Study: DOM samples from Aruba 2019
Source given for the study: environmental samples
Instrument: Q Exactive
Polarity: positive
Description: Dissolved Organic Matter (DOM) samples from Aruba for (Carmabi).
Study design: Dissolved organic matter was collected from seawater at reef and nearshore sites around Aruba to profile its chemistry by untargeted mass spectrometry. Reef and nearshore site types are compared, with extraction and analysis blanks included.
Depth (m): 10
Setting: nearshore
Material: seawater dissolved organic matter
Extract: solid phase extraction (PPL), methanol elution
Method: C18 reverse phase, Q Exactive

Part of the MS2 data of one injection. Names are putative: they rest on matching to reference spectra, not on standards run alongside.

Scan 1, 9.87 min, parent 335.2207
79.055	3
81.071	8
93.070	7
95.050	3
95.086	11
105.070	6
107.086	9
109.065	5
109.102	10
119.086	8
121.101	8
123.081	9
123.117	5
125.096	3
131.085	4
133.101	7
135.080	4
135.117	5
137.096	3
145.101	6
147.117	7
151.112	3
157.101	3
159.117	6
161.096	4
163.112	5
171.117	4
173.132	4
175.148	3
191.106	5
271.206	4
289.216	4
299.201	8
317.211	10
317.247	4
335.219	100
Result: No annotation.

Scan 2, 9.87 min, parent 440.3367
81.070	3
93.070	2
95.086	4
105.070	3
107.086	3
109.101	2
115.075	5	C6H11O2+
119.086	3
121.101	2
131.085	2
133.101	3
135.117	2
145.101	5
147.117	3
157.101	3
159.117	6	C12H15+
161.132	3
171.117	2
173.132	2
183.117	2
185.132	3
199.148	7	C15H19+
201.163	2
209.132	7	C16H17+
211.148	3
213.163	9	C16H21+
215.179	2
225.163	2
227.143	9
227.178	5
241.195	4	C18H25+
259.169	3
319.242	12
337.252	16	C24H33O+
369.278	100	C25H37O2+
387.289	33	C25H39O3+
Result: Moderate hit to Cholic Acid, Methyl Ester, COC(=O)CCC(C)C1CCC2C3C(O)CC4CC(O)CCC4(C)C3CC(O)C12C; C25H42O5 as [M+NH4]+. The formula is firmer than the structure.

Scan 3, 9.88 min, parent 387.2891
81.070	11	C6H9+
93.070	8	C7H9+
95.086	12	C7H11+
105.070	10	C8H9+
107.086	11	C8H11+
109.101	10	C8H13+
115.076	11	C6H11O2+
119.086	11	C9H11+
121.101	9	C9H13+
123.081	5	C8H11O+
131.086	7	C10H11+
133.101	9	C10H13+
135.117	8	C10H15+
145.101	14	C11H13+
147.117	10	C11H15+
149.132	5	C11H17+
157.101	7	C12H13+
159.117	14	C12H15+
161.132	7	C12H17+
171.117	7	C13H15+
183.117	6	C14H15+
185.133	8	C14H17+
199.148	17	C15H19+
201.164	5	C15H21+
209.132	20	C16H17+
211.147	6
213.164	19	C16H21+
227.143	21	C16H19O+
227.179	13
237.164	5
241.195	8	C18H25+
259.170	6	C17H23O2+
319.242	20	C24H31+
337.251	19
369.279	100	C25H37O2+
387.290	8	precursor
Result: Ion formula C25H39O3+; adduct and structure open.

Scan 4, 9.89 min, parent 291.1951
81.070	2
93.070	2
95.050	1
95.086	3
105.070	2
107.086	4	C8H11+
109.029	2
109.065	4	C7H9O+
109.101	2
113.060	3
119.086	2
121.065	1
121.101	3
123.081	8	C8H11O+
125.097	1
127.075	2
133.101	2
135.080	11	C9H11O+
135.116	1
145.101	2
147.117	2
149.096	2
151.075	6	C9H11O2+
157.101	1
159.117	1
163.075	3
167.070	1
173.133	3
191.143	100	C13H19O+
205.158	2
215.143	3
231.138	2
231.174	2
233.153	4	C15H21O2+
273.185	5	C18H25O2+
291.196	17	precursor
Result: Ion formula C18H27O3+; adduct and structure open.

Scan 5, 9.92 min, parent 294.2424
79.055	15	C6H7+
81.070	33	C6H9+
83.086	23	C6H11+
91.055	14	C7H7+
93.070	24	C7H9+
95.086	27	C7H11+
97.065	7	C6H9O+
99.081	6	C6H11O+
105.070	14	C8H9+
107.086	21	C8H11+
109.065	6	C7H9O+
109.102	19	C8H13+
111.081	70	C7H11O+
119.086	14	C9H11+
121.101	21	C9H13+
123.117	10	C9H15+
131.085	7	C10H11+
133.101	32	C10H13+
135.117	16	C10H15+
139.112	9	C9H15O+
147.117	19	C11H15+
149.096	7	C10H13O+
149.132	15	C11H17+
150.091	8	C9H12NO+
151.112	10	C10H15O+
159.117	6	C12H15+
161.133	12	C12H17+
165.127	8	C11H17O+
175.112	6
175.148	11	C13H19+
231.211	6	C17H27+
241.195	9	C18H25+
249.221	11	C17H29O+
259.205	11
276.202	8
277.216	100	C18H29O2+
Result: Ion formula C18H32NO2+; adduct and structure open.

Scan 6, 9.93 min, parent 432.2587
81.071	2
83.050	6	C5H7O+
85.065	1
91.054	1
93.070	2
95.050	1
95.086	3
101.060	16	C5H9O2+
105.070	2
107.086	2
109.101	2
111.044	33	C6H7O2+
119.086	6	C9H11+
121.101	2
123.117	1
125.097	1
129.055	40	C6H9O3+
133.101	2
135.080	3
135.117	1
137.096	1
145.102	1
147.065	24	C6H11O4+
151.112	2
161.096	1
179.106	5	C11H15O2+
183.101	7	C10H15O3+
197.117	4
201.112	35	C10H17O4+
215.128	29	C11H19O4+
269.174	3
287.186	2
329.159	3
415.233	100	C21H35O8+
Result: Likely formula C21H34O8 ([M+NH4]+, ion C21H38NO8+).

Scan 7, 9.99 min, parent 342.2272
95.086	7	C7H11+
97.065	9	C6H9O+
107.086	10	C8H11+
109.101	8	C8H13+
119.086	4
121.101	7	C9H13+
123.117	4
133.101	4	C10H13+
135.117	4
145.101	5	C11H13+
149.096	31	C10H13O+
159.117	6	C12H15+
161.132	5	C12H17+
163.112	4
165.091	5	C10H13O2+
175.112	4
187.148	4	C14H19+
191.106	15
199.148	6	C15H19+
201.164	14	C15H21+
213.164	6	C16H21+
215.143	7	C15H19O+
219.101	9
223.133	8	C13H19O3+
229.159	42	C16H21O+
231.175	6	C16H23O+
233.117	4
247.169	25	C16H23O2+
257.153	19	C17H21O2+
275.164	77	C17H23O3+
279.195	100	C17H27O3+
289.215	6
293.174	46	C17H25O4+
307.226	10
311.185	19	C17H27O5+
325.202	31	C18H29O5+
Result: Likely formula C18H28O5 ([M+NH4]+, ion C18H32NO5+).

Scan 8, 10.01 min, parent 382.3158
81.070	1
83.086	1
85.102	19	C6H13+
87.045	2
89.060	100	C4H9O2+
95.086	1
107.071	2
107.086	1
109.101	2
117.091	2
121.101	1
127.148	2
133.086	54	C6H13O3+
135.117	1
147.117	1
151.097	4	C6H15O4+
171.174	2
177.112	9	C8H17O4+
195.123	3
215.201	7
221.138	1
239.149	21	C10H23O6+
259.227	2
321.263	2
365.290	28	C19H41O6+
Result: Likely formula C19H40O6 ([M+NH4]+, ion C19H44NO6+).
Ranked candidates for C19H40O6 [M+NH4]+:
- 3,6,9,12,15-Pentaoxatetracosan-1-ol, CCCCCCCCCOCCOCCOCCOCCOCCO 0.30
- CC(C)CCCCCCOCCOCCOCCOCCOCCO 0.05
- CCCCCC(C)CCOCCOCCOCCOCCOCCO 0.03
- none of these 0.62

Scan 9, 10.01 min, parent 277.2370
79.054	9	C6H7+
81.071	17	C6H9+
83.086	10	C6H11+
85.102	19	C6H13+
89.060	100
91.054	9	C7H7+
93.070	15	C7H9+
95.086	23	C7H11+
97.101	10	C7H13+
105.070	11	C8H9+
107.086	25	C8H11+
109.101	23	C8H13+
111.080	11	C7H11O+
119.086	18	C9H11+
121.101	17	C9H13+
123.081	13	C8H11O+
123.116	9	C9H15+
133.086	24
133.101	15	C10H13+
135.117	18	C10H15+
137.060	21
145.101	10
147.117	14	C11H15+
149.095	9
151.097	38	C6H15O4+
157.100	10
159.117	17
161.041	8
161.095	10
175.057	20
175.110	8
189.074	37
203.087	23
217.103	13
259.168	10
259.205	17
Result: Likely formula C15H32O4 ([M+H]+, ion C15H33O4+).
Ranked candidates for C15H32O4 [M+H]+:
- 2-[2-(2-nonoxyethoxy)ethoxy]ethanol, CCCCCCCCCOCCOCCOCCO 0.16
- none of these 0.84

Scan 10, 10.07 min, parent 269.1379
81.070	1
83.050	2
93.070	2
95.086	2
97.065	2
107.049	1
107.086	2
109.029	1
109.101	2
111.044	10	C6H7O2+
111.080	1
115.039	5	C5H7O3+
119.085	1
121.101	2
123.117	1
125.023	1
125.060	3
135.044	2
135.117	1
145.101	2
149.096	2
149.132	1
153.055	12	C8H9O3+
161.133	1
163.039	1
163.112	4
181.049	5	C9H9O4+
181.122	5	C11H17O2+
191.106	8	C12H15O2+
209.117	100	C12H17O3+
213.111	1
215.179	1
219.101	3
237.112	38	C13H17O4+
251.126	2
251.200	3
Result: Ion formula C14H21O5+; adduct and structure open.

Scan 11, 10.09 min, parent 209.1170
79.055	7	C6H7+
81.070	9	C6H9+
83.050	17	C5H7O+
85.066	5	C5H9O+
93.070	20	C7H9+
95.050	12	C6H7O+
95.086	9	C7H11+
97.065	11	C6H9O+
99.044	6	C5H7O2+
103.055	6	C8H7+
107.086	23	C8H11+
109.029	8	C6H5O2+
109.065	7	C7H9O+
109.101	11	C8H13+
111.044	32	C6H7O2+
111.081	5	C7H11O+
119.086	7	C9H11+
121.101	15	C9H13+
125.060	15	C7H9O2+
125.096	6	C8H13O+
131.086	5	C10H11+
133.102	9	C10H13+
135.044	5	C8H7O2+
135.081	7	C9H11O+
135.117	10	C10H15+
145.102	11	C11H13+
149.096	15	C10H13O+
149.133	11
153.055	25	C8H9O3+
163.112	19	C11H15O+
165.128	8	C11H17O+
181.122	30	C11H17O2+
191.106	28
191.143	7
194.108	5
209.117	100	precursor
Result: Ion formula C12H17O3+; adduct and structure open.

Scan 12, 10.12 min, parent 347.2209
81.070	43	C6H9+
93.070	46	C7H9+
95.086	54	C7H11+
105.070	39	C8H9+
107.086	49	C8H11+
109.101	66	C8H13+
119.086	43	C9H11+
121.101	33	C9H13+
123.081	25	C8H11O+
123.117	61	C9H15+
131.086	37	C10H11+
133.101	36	C10H13+
135.117	28	C10H15+
139.075	34	C8H11O2+
143.086	28	C11H11+
145.101	62	C11H13+
147.117	25	C11H15+
149.096	27	C10H13O+
157.101	40	C12H13+
159.117	38	C12H15+
161.096	25	C11H13O+
161.133	23	C12H17+
171.116	31	C13H15+
173.132	36	C13H17+
185.132	31	C14H17+
199.149	24	C15H19+
213.127	37	C15H17O+
231.138	34	C15H19O2+
241.122	28
241.194	32
269.190	58	C19H25O+
287.202	25	C19H27O2+
297.185	50	C20H25O2+
315.195	79	C20H27O3+
329.211	36	C21H29O3+
347.220	100	precursor
Result: Ion formula C21H31O4+; adduct and structure open.

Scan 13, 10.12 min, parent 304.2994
81.070	2
83.086	1
91.055	49	C7H7+
93.070	1
95.086	1
105.070	1
107.086	1
109.101	1
119.086	1
121.101	2	C9H13+
123.118	1
133.065	1
133.102	1
134.105	1
135.117	1
143.085	1
145.101	1
146.105	1
177.164	1
187.149	2
212.237	27	C14H30N+
244.176	1
258.192	1
286.187	1
286.223	1
287.200	1
304.300	100	precursor
Result: Benzododecinium, CCCCCCCCCCCC[N+](C)(C)Cc1ccccc1 or a close isomer (C21H38N, [M]+).
Ranked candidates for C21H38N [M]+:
- Benzododecinium, CCCCCCCCCCCC[N+](C)(C)Cc1ccccc1 0.95
- none of these 0.05

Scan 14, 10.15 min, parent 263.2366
79.055	19	C6H7+
81.070	77	C6H9+
83.086	21	C6H11+
91.055	23	C7H7+
93.070	38	C7H9+
95.086	100	C7H11+
105.070	34	C8H9+
107.086	45	C8H11+
109.065	16	C7H9O+
109.101	71	C8H13+
111.081	21	C7H11O+
119.086	45	C9H11+
121.101	50	C9H13+
123.081	20	C8H11O+
123.117	29	C9H15+
133.101	44	C10H13+
135.117	31	C10H15+
137.096	18	C9H13O+
147.117	28	C11H15+
149.096	19	C10H13O+
149.133	19	C11H17+
157.101	18
161.096	22
161.133	22	C12H17+
171.117	17
175.148	15	C13H19+
189.127	15
189.164	15	C14H21+
203.143	25
231.138	17
235.112	64
235.148	18
245.154	30
245.189	36
245.227	39	C18H29+
263.238	88	precursor
Result: Ion formula C18H31O+; adduct and structure open.

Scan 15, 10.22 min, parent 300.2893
81.070	19	C6H9+
83.086	29	C6H11+
85.065	4	C5H9O+
85.101	6	C6H13+
86.060	4	C4H8NO+
93.070	10	C7H9+
95.086	25	C7H11+
97.065	10	C6H9O+
97.102	29	C7H13+
100.076	11	C5H10NO+
107.086	10	C8H11+
109.101	19	C8H13+
111.081	10	C7H11O+
111.117	14	C8H15+
114.092	14	C6H12NO+
121.101	16	C9H13+
123.117	9	C9H15+
125.096	8	C8H13O+
125.132	4	C9H17+
128.107	9	C7H14NO+
135.117	20	C10H15+
139.112	5	C9H15O+
142.123	4
149.132	14	C11H17+
151.148	4	C11H19+
153.127	4	C10H17O+
156.138	4
163.148	10	C12H19+
165.163	4
177.164	8
191.179	6
228.232	5	C14H30NO+
247.242	31	C18H31+
265.216	6
265.252	30	C18H33O+
282.279	100	C18H36NO+
Result: Ion formula C18H38NO2+; adduct and structure open.

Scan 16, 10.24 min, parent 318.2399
81.070	4	C6H9+
91.055	2	C7H7+
93.070	3	C7H9+
94.074	2
95.086	4	C7H11+
96.089	2
107.086	4	C8H11+
108.090	2
109.065	2	C7H9O+
109.102	4	C8H13+
119.086	3	C9H11+
120.089	2
121.102	2	C9H13+
131.086	2	C10H11+
133.102	3	C10H13+
135.081	2	C9H11O+
135.117	2	C10H15+
147.117	3	C11H15+
157.101	2	C12H13+
158.104	2
159.118	3	C12H15+
171.117	2	C13H15+
172.120	2
174.100	2
183.117	4
198.136	3
199.148	36	C15H19+
216.147	3
225.163	7
254.200	4
272.209	8
282.194	2
283.203	5
300.204	11
301.216	2
318.242	100	precursor
Result: Ion formula C18H33NNaO2+; adduct and structure open. Another ion of the same compound would help confirm this.

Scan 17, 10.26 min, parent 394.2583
93.070	15	C7H9+
95.086	28	C7H11+
105.070	18	C8H9+
107.086	30	C8H11+
109.101	45	C8H13+
111.044	27	C6H7O2+
119.086	29	C9H11+
121.101	23	C9H13+
133.101	23	C10H13+
137.096	20	C9H13O+
145.101	23	C11H13+
147.117	30	C11H15+
149.132	16	C11H17+
157.101	16	C12H13+
159.117	20	C12H15+
161.096	16	C11H13O+
161.132	38	C12H17+
163.111	20	C11H15O+
171.117	17	C13H15+
173.096	15	C12H13O+
175.148	15	C13H19+
183.117	15	C14H15+
197.132	31	C15H17+
211.148	20	C16H19+
213.164	16	C16H21+
215.143	17	C15H19O+
221.133	16
239.143	20
241.158	16
253.195	29	C19H25+
257.189	35	C18H25O+
259.169	19	C17H23O2+
271.205	41	C19H27O+
281.190	41	C20H25O+
299.200	100	C20H27O2+
317.211	53	C20H29O3+
Result: Ion formula C22H36NO5+; adduct and structure open.

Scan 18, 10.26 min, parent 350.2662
81.070	10	C6H9+
83.086	6	C6H11+
93.070	10	C7H9+
95.050	4	C6H7O+
95.086	15	C7H11+
97.065	6	C6H9O+
105.070	8	C8H9+
107.086	11	C8H11+
109.102	8	C8H13+
111.081	4	C7H11O+
119.086	8	C9H11+
121.065	4	C8H9O+
121.102	9	C9H13+
123.080	5	C8H11O+
123.117	5	C9H15+
133.101	6	C10H13+
135.081	5	C9H11O+
135.117	7	C10H15+
145.101	5	C11H13+
147.117	9	C11H15+
149.096	4	C10H13O+
157.101	7	C12H13+
159.117	7	C12H15+
163.111	4	C11H15O+
171.116	4	C13H15+
173.132	4	C13H17+
175.112	5	C12H15O+
178.051	5
191.143	4	C13H19O+
196.062	4
233.153	4
268.190	10
315.196	4
315.230	6
333.243	4
350.268	100	precursor
Result: Ion formula C19H37NNaO3+; adduct and structure open. Another ion of the same compound would help confirm this.
